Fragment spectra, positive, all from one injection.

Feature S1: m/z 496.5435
**high (above 30% of base peak)** 300.3257 [C19H42NO+]	494.5642
**mid (5-30%)** 301.3278	338.3808
Assignment: Ion formula C33H70NO+; adduct and structure open. Confidence 1.00. tR 672 s.

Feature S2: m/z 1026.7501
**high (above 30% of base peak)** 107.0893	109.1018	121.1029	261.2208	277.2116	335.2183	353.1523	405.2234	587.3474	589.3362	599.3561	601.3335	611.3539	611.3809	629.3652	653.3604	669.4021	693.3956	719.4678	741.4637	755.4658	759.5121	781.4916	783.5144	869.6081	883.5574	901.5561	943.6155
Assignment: Not annotated. tR 530 s.

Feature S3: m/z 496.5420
**high (above 30% of base peak)** 300.3271 [C19H42NO+]	494.5662
**mid (5-30%)** 282.3134	301.3321
**low (below 5%)** 352.3960 [C24H50N+]	493.5505
Assignment: Ion formula C33H70NO+; adduct and structure open. Confidence 0.95. tR 675 s.

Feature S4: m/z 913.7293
**high (above 30% of base peak)** 191.1795 [C14H23+]	203.1792 [C15H23+]	249.1848 [C16H25O2+]	411.3609 [C29H47O+]	439.3558 [C30H47O2+]	440.3594
**mid (5-30%)** 163.1491 [C12H19+]	175.1487 [C13H19+]	177.1630	189.1638 [C14H21+]	192.1831	204.1834	205.1953 [C15H25+]	217.1955 [C16H25+]	221.1908 [C15H25O+]	231.2105 [C17H27+]	235.1676	247.1699 [C16H23O2+]	250.1890	393.3512 [C29H45+]	412.3640	441.3642
**low (below 5%)** 207.1767	394.3562	457.3656
Assignment: Ion formula C60H97O6+; adduct and structure open. Confidence 0.96. tR 432 s.

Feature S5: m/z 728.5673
**high (above 30% of base peak)** 276.2675 [C19H34N+]
**mid (5-30%)** 247.2424 [C18H31+]	259.2412 [C19H31+]	272.2596 [C16H34NO2+]	277.2703	294.2785 [C19H36NO+]	368.3179 [C22H42NO3+]	530.4922 [C35H64NO2+]	548.5023 [C35H66NO3+]
**low (below 5%)** 531.4932
Assignment: Lipid HexCer 35:2;O3 (C41H77NO9, [M+H]+); chains and positions are not fixed. Confidence 0.96. tR 527 s.

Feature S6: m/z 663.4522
**high (above 30% of base peak)** 439.2020 [C26H32O4P+]	495.2642 [C30H40O4P+]	496.2675	551.3276 [C34H48O4P+]
**mid (5-30%)** 383.1382	440.2063	552.3298	607.3896 [C38H56O4P+ (loss of C4H8)]	608.3940	663.4492 [precursor]
**low (below 5%)** 497.2667	553.3322
Assignment: Level 2: Tris(2,4-di-tert-butylphenyl)phosphate | C42H63O4P | [M+H]+ | CC(C)(C)c1ccc(OP(=O)(Oc2ccc(C(C)(C)C)cc2C(C)(C)C)Oc2ccc(C(C)(C)C)cc2C(C)(C)C)c(C(C)(C)C)c1. tR 614 s.

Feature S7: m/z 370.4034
**high (above 30% of base peak)** 282.3151 [C19H40N+ (loss of C5H12O)]	300.3250 [C19H42NO+ (loss of C5H10)]
**mid (5-30%)** 198.2209 [C13H28N+]	283.3182	284.3327 [C19H42N+ (loss of C5H10O)]	301.3291	370.4020 [precursor]
Assignment: Ion formula C24H52NO+; adduct and structure open. Confidence 0.99. tR 678 s.

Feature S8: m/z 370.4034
**high (above 30% of base peak)** 282.3150 [C19H40N+ (loss of C5H12O)]	300.3250 [C19H42NO+ (loss of C5H10)]
**mid (5-30%)** 283.3195	284.3302 [C19H42N+ (loss of C5H10O)]	301.3285	370.4026 [precursor]
**low (below 5%)** 226.2513
Assignment: Ion formula C24H52NO+; adduct and structure open. Likely class: Organonitrogen compounds. Confidence 0.99. tR 681 s.

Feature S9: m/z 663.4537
**high (above 30% of base peak)** 439.2031 [C26H32O4P+]	495.2650 [C30H40O4P+]	496.2694	551.3290 [C34H48O4P+]
**mid (5-30%)** 383.1396 [C22H24O4P+]	440.2076	497.2747	552.3320	607.3909 [C38H56O4P+ (loss of C4H8)]	608.3949	663.4507 [precursor]
Assignment: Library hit: Tris(2,4-di-tert-butylphenyl)phosphate; C42H63O4P; [M+H]+; CC(C)(C)c1ccc(OP(=O)(Oc2ccc(C(C)(C)C)cc2C(C)(C)C)Oc2ccc(C(C)(C)C)cc2C(C)(C)C)c(C(C)(C)C)c1. tR 612 s.

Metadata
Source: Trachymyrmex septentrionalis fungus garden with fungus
MS platform: maXis
Method: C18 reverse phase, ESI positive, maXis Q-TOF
Extract: dichloromethane-methanol 2:1
Strain: JKS1884
Material: fungus garden
Title: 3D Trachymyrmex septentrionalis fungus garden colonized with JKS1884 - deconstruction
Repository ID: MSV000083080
